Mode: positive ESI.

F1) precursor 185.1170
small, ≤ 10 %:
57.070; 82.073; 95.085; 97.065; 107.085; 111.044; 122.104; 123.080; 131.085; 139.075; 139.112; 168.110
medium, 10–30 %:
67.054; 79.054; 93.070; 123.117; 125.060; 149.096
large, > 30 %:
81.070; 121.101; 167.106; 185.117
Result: Ion C10H17O3+, likely [M+H]+ of C10H16O3; structure open. Eluted at 4.0 min.
Peak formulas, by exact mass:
  67.054 C5H7+
  79.054 C6H7+
  81.070 C6H9+
  93.070 C7H9+ (loss of C3H8O3)
  95.085 C7H11+ (loss of C3H6O3)
  111.044 C6H7O2+ (loss of C4H10O)
  123.117 C9H15+ (loss of CH2O3)
  125.060 C7H9O2+ (loss of C3H8O)
  131.085 C10H11+ (loss of 3 H2O)
  139.112 C9H15O+ (loss of CH2O2)
  149.096 C10H13O+ (loss of 2 H2O)
  167.106 C10H15O2+ (loss of H2O)
  185.117 precursor

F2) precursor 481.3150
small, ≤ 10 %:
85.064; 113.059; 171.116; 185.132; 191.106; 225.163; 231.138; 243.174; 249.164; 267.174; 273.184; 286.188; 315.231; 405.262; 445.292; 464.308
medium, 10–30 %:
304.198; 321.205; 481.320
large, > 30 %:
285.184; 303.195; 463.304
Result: Ion C27H45O7+, likely [M+H]+ of C27H44O7; structure open. Likely class: Steroids and steroid derivatives. Eluted at 4.2 min.
Peak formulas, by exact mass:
  113.059 C6H9O2+
  171.116 C13H15+
  185.132 C14H17+
  191.106 C12H15O2+
  225.163 C17H21+
  231.138 C15H19O2+
  243.174 C17H23O+
  249.164 C19H21+
  273.184 C18H25O2+
  303.195 C19H27O3+
  315.231 C21H31O2+
  321.205 C19H29O4+
  405.262 C24H37O5+ (loss of C3H8O2)
  463.304 C27H43O6+ (loss of H2O)
  481.320 precursor

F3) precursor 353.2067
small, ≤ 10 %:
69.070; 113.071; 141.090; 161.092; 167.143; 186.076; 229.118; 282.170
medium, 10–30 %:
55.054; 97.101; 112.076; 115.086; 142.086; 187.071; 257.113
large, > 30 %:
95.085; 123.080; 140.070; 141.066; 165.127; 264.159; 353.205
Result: Composition C18H29N2O5+; not identified further. Eluted at 4.1 min.
Peak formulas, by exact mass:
  55.054 C4H7+
  69.070 C5H9+
  95.085 C7H11+
  97.101 C7H13+
  112.076 C6H10NO+
  113.071 C5H9N2O+
  115.086 C5H11N2O+
  123.080 C8H11O+
  140.070 C7H10NO2+
  141.066 C6H9N2O2+
  141.090 C8H13O2+
  142.086 C7H12NO2+
  161.092 C6H13N2O3+
  165.127 C11H17O+
  167.143 C11H19O+
  186.076 C8H12NO4+
  187.071 C7H11N2O4+
  229.118 C10H17N2O4+
  257.113 C11H17N2O5+ (loss of C7H12)
  264.159 C15H22NO3+ (loss of C3H7NO2)
  282.170 C15H24NO4+ (loss of C3H5NO)
  353.205 precursor

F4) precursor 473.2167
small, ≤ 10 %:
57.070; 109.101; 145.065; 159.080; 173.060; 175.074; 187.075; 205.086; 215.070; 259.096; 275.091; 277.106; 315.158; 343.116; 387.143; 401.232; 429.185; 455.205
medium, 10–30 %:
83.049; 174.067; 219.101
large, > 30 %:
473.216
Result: Composition C26H33O8+; not identified further. Eluted at 4.2 min.
Peak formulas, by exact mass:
  57.070 C4H9+
  83.049 C5H7O+
  109.101 C8H13+
  145.065 C10H9O+
  159.080 C11H11O+
  173.060 C11H9O2+
  174.067 C11H10O2+•
  175.074 C11H11O2+
  187.075 C12H11O2+
  205.086 C12H13O3+
  215.070 C13H11O3+
  219.101 C13H15O3+
  259.096 C15H15O4+
  275.091 C15H15O5+
  315.158 C19H23O4+
  343.116 C19H19O6+
  387.143 C21H23O7+ (loss of C5H10O)
  401.232 C24H33O5+ (loss of C2O3)
  455.205 C26H31O7+ (loss of H2O)
  473.216 precursor

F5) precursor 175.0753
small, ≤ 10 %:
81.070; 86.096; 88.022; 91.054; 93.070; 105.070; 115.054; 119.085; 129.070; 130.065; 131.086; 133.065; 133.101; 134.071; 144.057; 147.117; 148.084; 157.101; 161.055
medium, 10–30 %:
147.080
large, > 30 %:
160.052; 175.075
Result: Composition C11H11O2+; not identified further. Eluted at 4.2 min.
Peak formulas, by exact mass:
  91.054 C7H7+ (loss of C4H4O2)
  105.070 C8H9+ (loss of C3H2O2)
  119.085 C9H11+ (loss of C2O2)
  129.070 C10H9+ (loss of CH2O2)
  131.086 C10H11+ (loss of CO2)
  133.065 C9H9O+ (loss of C2H2O)
  147.080 C10H11O+ (loss of CO)
  160.052 C10H8O2+•
  175.075 precursor

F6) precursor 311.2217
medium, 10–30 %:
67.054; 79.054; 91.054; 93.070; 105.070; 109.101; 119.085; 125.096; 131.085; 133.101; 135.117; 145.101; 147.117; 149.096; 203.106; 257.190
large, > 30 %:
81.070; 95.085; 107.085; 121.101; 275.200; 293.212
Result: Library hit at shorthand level: FA 18:2;O3 | C18H32O5 | [M+H-H2O]+. Belongs to fatty acid. Eluted at 4.1 min.
Peak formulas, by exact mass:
  67.054 C5H7+
  79.054 C6H7+
  81.070 C6H9+
  91.054 C7H7+
  93.070 C7H9+
  95.085 C7H11+
  105.070 C8H9+
  107.085 C8H11+
  109.101 C8H13+
  119.085 C9H11+
  125.096 C8H13O+
  131.085 C10H11+
  133.101 C10H13+
  135.117 C10H15+
  145.101 C11H13+
  147.117 C11H15+
  149.096 C10H13O+
  257.190 C18H25O+ (loss of 3 H2O)
  275.200 C18H27O2+ (loss of 2 H2O)
  293.212 C18H29O3+ (loss of H2O)

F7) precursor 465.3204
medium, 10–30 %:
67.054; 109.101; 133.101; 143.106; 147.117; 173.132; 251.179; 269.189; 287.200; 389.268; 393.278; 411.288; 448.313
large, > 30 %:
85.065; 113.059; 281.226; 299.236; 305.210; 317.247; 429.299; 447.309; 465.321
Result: Composition C27H45O6+; not identified further. Likely class: Steroids and steroid derivatives. Eluted at 4.0 min.
Peak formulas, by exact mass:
  67.054 C5H7+
  85.065 C5H9O+
  109.101 C8H13+
  113.059 C6H9O2+
  133.101 C10H13+
  143.106 C8H15O2+
  147.117 C11H15+
  173.132 C13H17+
  251.179 C19H23+
  287.200 C19H27O2+
  299.236 C21H31O+
  305.210 C19H29O3+
  317.247 C21H33O2+
  389.268 C24H37O4+ (loss of C3H8O2)
  393.278 C27H37O2+ (loss of H8O4)
  411.288 C27H39O3+ (loss of 3 H2O)
  429.299 C27H41O4+ (loss of 2 H2O)
  447.309 C27H43O5+ (loss of H2O)
  465.321 precursor

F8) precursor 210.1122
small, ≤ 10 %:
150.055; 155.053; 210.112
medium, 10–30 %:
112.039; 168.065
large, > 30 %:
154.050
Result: Composition C11H16NO3+; not identified further. Eluted at 3.9 min.
Peak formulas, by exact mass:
  112.039 C5H6NO2+ (loss of C6H10O)
  150.055 C8H8NO2+ (loss of C3H8O)
  154.050 C7H8NO3+ (loss of C4H8)
  168.065 C8H10NO3+ (loss of C3H6)
  210.112 precursor

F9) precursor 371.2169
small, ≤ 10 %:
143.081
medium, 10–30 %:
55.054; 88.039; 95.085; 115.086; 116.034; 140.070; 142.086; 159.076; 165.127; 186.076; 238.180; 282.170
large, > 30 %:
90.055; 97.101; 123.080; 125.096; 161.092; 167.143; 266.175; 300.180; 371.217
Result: Tentative composition C18H31N2O6+. Another ion of the same compound would help confirm this. Eluted at 4.1 min.
Peak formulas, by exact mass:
  55.054 C4H7+
  88.039 C3H6NO2+
  90.055 C3H8NO2+
  95.085 C7H11+
  97.101 C7H13+
  115.086 C5H11N2O+
  116.034 C4H6NO3+
  123.080 C8H11O+
  125.096 C8H13O+
  140.070 C7H10NO2+
  142.086 C7H12NO2+
  143.081 C6H11N2O2+
  159.076 C6H11N2O3+
  161.092 C6H13N2O3+
  165.127 C11H17O+
  167.143 C11H19O+
  186.076 C8H12NO4+
  238.180 C14H24NO2+
  266.175 C15H24NO3+
  282.170 C15H24NO4+ (loss of C3H7NO2)
  300.180 C15H26NO5+ (loss of C3H5NO)
  371.217 precursor

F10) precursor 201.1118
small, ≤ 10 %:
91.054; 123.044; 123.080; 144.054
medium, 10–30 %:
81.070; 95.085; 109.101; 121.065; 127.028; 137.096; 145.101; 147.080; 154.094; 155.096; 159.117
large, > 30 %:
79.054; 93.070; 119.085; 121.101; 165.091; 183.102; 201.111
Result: Composition C10H17O4+; not identified further. Eluted at 4.0 min.
Peak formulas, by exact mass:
  79.054 C6H7+
  81.070 C6H9+
  91.054 C7H7+
  93.070 C7H9+
  95.085 C7H11+
  109.101 C8H13+ (loss of C2H4O4)
  119.085 C9H11+ (loss of CH6O4)
  121.065 C8H9O+ (loss of C2H8O3)
  123.044 C7H7O2+ (loss of C3H10O2)
  123.080 C8H11O+ (loss of C2H6O3)
  137.096 C9H13O+ (loss of CH2O2 + H2O)
  147.080 C10H11O+ (loss of 3 H2O)
  165.091 C10H13O2+ (loss of 2 H2O)
  183.102 C10H15O3+ (loss of H2O)
  201.111 precursor

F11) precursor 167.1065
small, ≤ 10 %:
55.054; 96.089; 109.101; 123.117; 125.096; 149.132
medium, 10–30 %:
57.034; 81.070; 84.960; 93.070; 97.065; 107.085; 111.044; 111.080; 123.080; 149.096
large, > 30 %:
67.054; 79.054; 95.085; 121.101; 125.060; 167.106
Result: Composition C10H15O2+; not identified further. Eluted at 4.2 min.
Peak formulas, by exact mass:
  55.054 C4H7+
  57.034 C3H5O+
  67.054 C5H7+
  79.054 C6H7+ (loss of C4H8O2)
  81.070 C6H9+ (loss of C4H6O2)
  93.070 C7H9+ (loss of C3H6O2)
  95.085 C7H11+ (loss of C3H4O2)
  97.065 C6H9O+ (loss of C4H6O)
  107.085 C8H11+ (loss of C2H4O2)
  109.101 C8H13+ (loss of C2H2O2)
  111.044 C6H7O2+ (loss of C4H8)
  111.080 C7H11O+ (loss of C3H4O)
  123.080 C8H11O+ (loss of C2H4O)
  123.117 C9H15+ (loss of CO2)
  125.060 C7H9O2+ (loss of C3H6)
  125.096 C8H13O+ (loss of C2H2O)
  149.096 C10H13O+ (loss of H2O)
  167.106 precursor

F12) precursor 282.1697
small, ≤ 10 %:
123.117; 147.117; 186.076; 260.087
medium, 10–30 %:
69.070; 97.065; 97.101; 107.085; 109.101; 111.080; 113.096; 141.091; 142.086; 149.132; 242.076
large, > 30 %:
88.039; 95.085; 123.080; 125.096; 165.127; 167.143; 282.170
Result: Composition C15H24NO4+; not identified further. Likely class: Carboxylic acids and derivatives. Eluted at 4.1 min.
Peak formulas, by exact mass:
  69.070 C5H9+
  88.039 C3H6NO2+
  95.085 C7H11+
  97.065 C6H9O+
  97.101 C7H13+
  107.085 C8H11+
  109.101 C8H13+
  111.080 C7H11O+
  113.096 C7H13O+
  123.080 C8H11O+
  123.117 C9H15+
  125.096 C8H13O+
  141.091 C8H13O2+
  142.086 C7H12NO2+
  147.117 C11H15+
  149.132 C11H17+
  165.127 C11H17O+
  167.143 C11H19O+
  186.076 C8H12NO4+ (loss of C7H12)
  282.170 precursor

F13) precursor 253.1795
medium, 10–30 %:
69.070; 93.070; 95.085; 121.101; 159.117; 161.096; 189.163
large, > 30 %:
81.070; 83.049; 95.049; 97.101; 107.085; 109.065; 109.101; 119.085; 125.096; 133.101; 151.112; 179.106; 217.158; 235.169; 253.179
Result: Composition C15H25O3+; not identified further. Eluted at 3.9 min.
Peak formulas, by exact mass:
  69.070 C5H9+
  81.070 C6H9+
  83.049 C5H7O+
  93.070 C7H9+
  95.049 C6H7O+
  95.085 C7H11+
  97.101 C7H13+
  107.085 C8H11+
  109.065 C7H9O+
  109.101 C8H13+
  119.085 C9H11+
  125.096 C8H13O+
  133.101 C10H13+
  151.112 C10H15O+
  159.117 C12H15+ (loss of C3H10O3)
  179.106 C11H15O2+ (loss of C4H10O)
  189.163 C14H21+ (loss of CH2O2 + H2O)
  217.158 C15H21O+ (loss of 2 H2O)
  235.169 C15H23O2+ (loss of H2O)
  253.179 precursor

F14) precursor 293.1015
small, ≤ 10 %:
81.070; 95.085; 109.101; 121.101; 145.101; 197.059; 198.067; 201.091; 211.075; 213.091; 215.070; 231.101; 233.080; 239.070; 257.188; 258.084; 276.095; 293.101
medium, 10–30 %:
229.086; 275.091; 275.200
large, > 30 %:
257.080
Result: Level 3: C15H16O6 | [M+H]+ | Altenuene or isomer | COc1cc(O)c2c(c1)C1=CC(O)C(O)CC1(C)OC2=O. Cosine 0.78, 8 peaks. Eluted at 3.8 min.
Peak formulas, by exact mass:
  201.091 C13H13O2+ (loss of C2H4O4)
  211.075 C14H11O2+ (loss of CH6O4)
  213.091 C14H13O2+ (loss of CH4O4)
  229.086 C14H13O3+ (loss of CH2O2 + H2O)
  231.101 C14H15O3+ (loss of CH2O3)
  239.070 C15H11O3+ (loss of 3 H2O)
  257.080 C15H13O4+ (loss of 2 H2O)
  275.091 C15H15O5+ (loss of H2O)
  293.101 precursor

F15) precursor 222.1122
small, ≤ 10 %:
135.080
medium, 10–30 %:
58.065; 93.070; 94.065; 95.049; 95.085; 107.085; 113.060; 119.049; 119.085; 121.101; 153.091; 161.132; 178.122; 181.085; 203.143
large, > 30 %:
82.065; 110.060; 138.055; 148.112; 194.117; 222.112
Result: Composition C12H16NO3+; not identified further. Eluted at 3.8 min.
Peak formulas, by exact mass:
  58.065 C3H8N+
  82.065 C5H8N+
  93.070 C7H9+
  94.065 C6H8N+
  95.049 C6H7O+
  95.085 C7H11+
  107.085 C8H11+
  110.060 C6H8NO+
  113.060 C6H9O2+
  119.049 C8H7O+
  119.085 C9H11+
  135.080 C9H11O+ (loss of C3H5NO2)
  138.055 C7H8NO2+ (loss of C5H8O)
  148.112 C10H14N+ (loss of C2H2O3)
  153.091 C9H13O2+ (loss of C3H3NO)
  178.122 C11H16NO+ (loss of CO2)
  181.085 C10H13O3+ (loss of C2H3N)
  194.117 C11H16NO2+ (loss of CO)
  222.112 precursor

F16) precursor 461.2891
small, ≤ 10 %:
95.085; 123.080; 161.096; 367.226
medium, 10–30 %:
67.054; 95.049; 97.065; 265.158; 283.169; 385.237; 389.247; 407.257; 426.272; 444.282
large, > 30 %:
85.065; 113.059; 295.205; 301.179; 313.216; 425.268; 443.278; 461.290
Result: Composition C27H41O6+; not identified further. Eluted at 3.9 min.
Peak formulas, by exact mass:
  67.054 C5H7+
  85.065 C5H9O+
  95.049 C6H7O+
  95.085 C7H11+
  97.065 C6H9O+
  113.059 C6H9O2+
  123.080 C8H11O+
  161.096 C11H13O+
  283.169 C19H23O2+
  295.205 C21H27O+
  301.179 C19H25O3+
  313.216 C21H29O2+
  367.226 C24H31O3+ (loss of C3H10O3)
  385.237 C24H33O4+ (loss of C3H8O2)
  389.247 C27H33O2+ (loss of H8O4)
  407.257 C27H35O3+ (loss of 3 H2O)
  425.268 C27H37O4+ (loss of 2 H2O)
  443.278 C27H39O5+ (loss of H2O)
  461.290 precursor

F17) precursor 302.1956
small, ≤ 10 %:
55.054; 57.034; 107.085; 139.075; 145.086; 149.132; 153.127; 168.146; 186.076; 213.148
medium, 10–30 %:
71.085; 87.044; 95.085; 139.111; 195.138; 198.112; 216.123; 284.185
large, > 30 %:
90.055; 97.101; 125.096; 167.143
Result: Composition C15H28NO5+; not identified further. Eluted at 4.1 min.
Peak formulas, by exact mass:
  55.054 C4H7+
  57.034 C3H5O+
  71.085 C5H11+
  87.044 C4H7O2+
  90.055 C3H8NO2+
  95.085 C7H11+
  97.101 C7H13+
  107.085 C8H11+
  125.096 C8H13O+
  139.075 C8H11O2+
  139.111 C9H15O+
  145.086 C7H13O3+
  149.132 C11H17+
  153.127 C10H17O+
  167.143 C11H19O+
  186.076 C8H12NO4+
  195.138 C12H19O2+
  198.112 C10H16NO3+
  213.148 C12H21O3+ (loss of C3H7NO2)
  216.123 C10H18NO4+ (loss of C5H10O)
  284.185 C15H26NO4+ (loss of H2O)

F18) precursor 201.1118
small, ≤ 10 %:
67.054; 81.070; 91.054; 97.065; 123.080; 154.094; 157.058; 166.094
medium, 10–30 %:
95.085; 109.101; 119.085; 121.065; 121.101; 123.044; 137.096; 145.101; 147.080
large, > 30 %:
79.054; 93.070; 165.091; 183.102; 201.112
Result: Composition C10H17O4+; not identified further. Eluted at 4.1 min.
Peak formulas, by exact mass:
  67.054 C5H7+
  79.054 C6H7+
  81.070 C6H9+
  91.054 C7H7+
  93.070 C7H9+
  95.085 C7H11+
  97.065 C6H9O+
  109.101 C8H13+ (loss of C2H4O4)
  119.085 C9H11+ (loss of CH6O4)
  121.065 C8H9O+ (loss of C2H8O3)
  123.044 C7H7O2+ (loss of C3H10O2)
  123.080 C8H11O+ (loss of C2H6O3)
  137.096 C9H13O+ (loss of CH2O2 + H2O)
  147.080 C10H11O+ (loss of 3 H2O)
  165.091 C10H13O2+ (loss of 2 H2O)
  183.102 C10H15O3+ (loss of H2O)
  201.112 precursor

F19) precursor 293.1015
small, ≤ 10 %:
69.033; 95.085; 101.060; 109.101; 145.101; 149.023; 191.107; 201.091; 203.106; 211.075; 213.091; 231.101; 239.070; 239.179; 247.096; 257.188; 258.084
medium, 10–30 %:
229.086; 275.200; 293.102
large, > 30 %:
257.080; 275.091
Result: [M+H]+ of C15H16O6. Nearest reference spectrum Altenuene, COc1cc(O)c2c(c1)C1=CC(O)C(O)CC1(C)OC2=O; the fit is partial, so an isomer is as likely. Class: Organoheterocyclic compounds > Benzopyrans. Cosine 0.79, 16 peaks. Eluted at 4.0 min.
Peak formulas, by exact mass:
  69.033 C4H5O+
  191.107 C12H15O2+
  201.091 C13H13O2+ (loss of C2H4O4)
  203.106 C13H15O2+ (loss of C2H2O4)
  211.075 C14H11O2+ (loss of CH6O4)
  213.091 C14H13O2+ (loss of CH4O4)
  229.086 C14H13O3+ (loss of CH2O2 + H2O)
  231.101 C14H15O3+ (loss of CH2O3)
  239.070 C15H11O3+ (loss of 3 H2O)
  257.080 C15H13O4+ (loss of 2 H2O)
  275.091 C15H15O5+ (loss of H2O)
  293.102 precursor

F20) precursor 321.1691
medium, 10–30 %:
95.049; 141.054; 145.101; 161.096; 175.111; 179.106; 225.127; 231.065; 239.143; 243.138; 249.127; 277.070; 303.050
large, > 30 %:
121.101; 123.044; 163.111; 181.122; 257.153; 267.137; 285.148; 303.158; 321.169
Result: Ion C18H25O5+, likely [M+H]+ of C18H24O5; structure open. Eluted at 3.9 min.
Peak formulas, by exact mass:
  95.049 C6H7O+
  123.044 C7H7O2+
  141.054 C7H9O3+
  145.101 C11H13+
  161.096 C11H13O+
  163.111 C11H15O+
  175.111 C12H15O+
  179.106 C11H15O2+
  181.122 C11H17O2+
  225.127 C16H17O+ (loss of C2H8O4)
  239.143 C17H19O+ (loss of CH6O4)
  243.138 C16H19O2+ (loss of C2H6O3)
  249.127 C18H17O+ (loss of H8O4)
  257.153 C17H21O2+ (loss of CH2O2 + H2O)
  267.137 C18H19O2+ (loss of 3 H2O)
  285.148 C18H21O3+ (loss of 2 H2O)
  303.158 C18H23O4+ (loss of H2O)
  321.169 precursor
Ranked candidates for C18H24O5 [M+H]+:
  CC12CCC3C(CCC4(O)C(O)C(=O)C=CC34O)C1CCC2=O, p=0.04
  Tricycloalternarene L, CC(CCC(=O)O)C1=CCC2(C)OC3=C(CC12)C(=O)CCC3O, p=0.03
  Tricycloalternarene a, CC(CCC(=O)O)C1=CCC2(C)OC3=C(CC12)C(=O)C(O)CC3, p=0.03
  something else, p=0.90

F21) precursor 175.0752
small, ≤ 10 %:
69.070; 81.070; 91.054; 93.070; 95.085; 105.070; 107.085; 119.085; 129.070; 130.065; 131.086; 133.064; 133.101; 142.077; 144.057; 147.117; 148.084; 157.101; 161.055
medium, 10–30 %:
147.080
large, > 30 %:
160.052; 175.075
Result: Composition C11H11O2+; not identified further. Eluted at 3.9 min.
Peak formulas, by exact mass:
  91.054 C7H7+ (loss of C4H4O2)
  105.070 C8H9+ (loss of C3H2O2)
  119.085 C9H11+ (loss of C2O2)
  129.070 C10H9+ (loss of CH2O2)
  131.086 C10H11+ (loss of CO2)
  133.064 C9H9O+ (loss of C2H2O)
  147.080 C10H11O+ (loss of CO)
  160.052 C10H8O2+•
  175.075 precursor
Ranked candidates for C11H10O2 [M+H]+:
  4-Methoxy-1-naphthol, COc1ccc(O)c2ccccc12, p=0.37
  8-Methoxynaphthalene-1-ol, COc1cccc2cccc(O)c12, p=0.06
  5-methoxynaphthalen-1-ol, COc1cccc2c(O)cccc12, p=0.06
  something else, p=0.51

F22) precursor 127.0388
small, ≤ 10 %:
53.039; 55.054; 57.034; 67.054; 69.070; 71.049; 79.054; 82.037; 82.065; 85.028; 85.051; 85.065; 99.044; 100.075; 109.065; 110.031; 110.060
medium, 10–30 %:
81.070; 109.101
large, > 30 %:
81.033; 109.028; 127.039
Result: Composition C6H7O3+; not identified further. Eluted at 3.8 min.
Peak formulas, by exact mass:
  53.039 C4H5+ (loss of C2H2O3)
  57.034 C3H5O+ (loss of C3H2O2)
  71.049 C4H7O+ (loss of C2O2)
  81.033 C5H5O+ (loss of CH2O2)
  85.028 C4H5O2+ (loss of C2H2O)
  99.044 C5H7O2+ (loss of CO)
  109.028 C6H5O2+ (loss of H2O)
  127.039 precursor

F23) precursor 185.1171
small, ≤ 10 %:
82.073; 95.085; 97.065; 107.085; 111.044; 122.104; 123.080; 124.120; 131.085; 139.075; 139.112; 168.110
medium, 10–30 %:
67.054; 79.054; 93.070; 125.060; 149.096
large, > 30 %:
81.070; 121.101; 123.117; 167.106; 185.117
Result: Composition C10H17O3+; not identified further. Eluted at 4.1 min.
Peak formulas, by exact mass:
  67.054 C5H7+
  79.054 C6H7+
  81.070 C6H9+
  93.070 C7H9+ (loss of C3H8O3)
  95.085 C7H11+ (loss of C3H6O3)
  111.044 C6H7O2+ (loss of C4H10O)
  123.117 C9H15+ (loss of CH2O3)
  125.060 C7H9O2+ (loss of C3H8O)
  131.085 C10H11+ (loss of 3 H2O)
  139.112 C9H15O+ (loss of CH2O2)
  149.096 C10H13O+ (loss of 2 H2O)
  167.106 C10H15O2+ (loss of H2O)
  185.117 precursor

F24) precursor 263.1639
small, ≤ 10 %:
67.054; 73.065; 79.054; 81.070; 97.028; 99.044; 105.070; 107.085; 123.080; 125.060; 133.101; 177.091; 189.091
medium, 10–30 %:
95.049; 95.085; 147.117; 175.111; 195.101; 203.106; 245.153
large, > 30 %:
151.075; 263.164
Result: Composition C16H23O3+; not identified further. Eluted at 4.1 min.
Peak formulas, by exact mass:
  67.054 C5H7+
  73.065 C4H9O+
  79.054 C6H7+
  81.070 C6H9+
  95.049 C6H7O+
  95.085 C7H11+
  97.028 C5H5O2+
  99.044 C5H7O2+
  105.070 C8H9+
  107.085 C8H11+
  123.080 C8H11O+
  125.060 C7H9O2+
  133.101 C10H13+
  147.117 C11H15+
  151.075 C9H11O2+
  175.111 C12H15O+ (loss of C4H8O2)
  177.091 C11H13O2+ (loss of C5H10O)
  189.091 C12H13O2+ (loss of C4H10O)
  195.101 C11H15O3+ (loss of C5H8)
  203.106 C13H15O2+ (loss of C3H8O)
  245.153 C16H21O2+ (loss of H2O)
  263.164 precursor

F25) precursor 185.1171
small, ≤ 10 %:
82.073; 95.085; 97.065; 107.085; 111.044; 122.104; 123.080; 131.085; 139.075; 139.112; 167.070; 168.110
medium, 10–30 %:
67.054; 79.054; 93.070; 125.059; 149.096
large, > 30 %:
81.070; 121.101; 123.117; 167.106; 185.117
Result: Composition C10H17O3+; not identified further. Eluted at 3.8 min.
Peak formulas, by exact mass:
  67.054 C5H7+
  79.054 C6H7+
  81.070 C6H9+
  93.070 C7H9+ (loss of C3H8O3)
  95.085 C7H11+ (loss of C3H6O3)
  123.117 C9H15+ (loss of CH2O3)
  125.059 C7H9O2+ (loss of C3H8O)
  131.085 C10H11+ (loss of 3 H2O)
  139.112 C9H15O+ (loss of CH2O2)
  149.096 C10H13O+ (loss of 2 H2O)
  167.106 C10H15O2+ (loss of H2O)
  185.117 precursor

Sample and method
Source: Alternaria
MS platform: Q Exactive
Extract: ethyl acetate
Method: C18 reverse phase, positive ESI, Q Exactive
Material: fungal culture extract
Time: 3 weeks
Dataset: Chemical and Genetic Fungal Diversity
Accession: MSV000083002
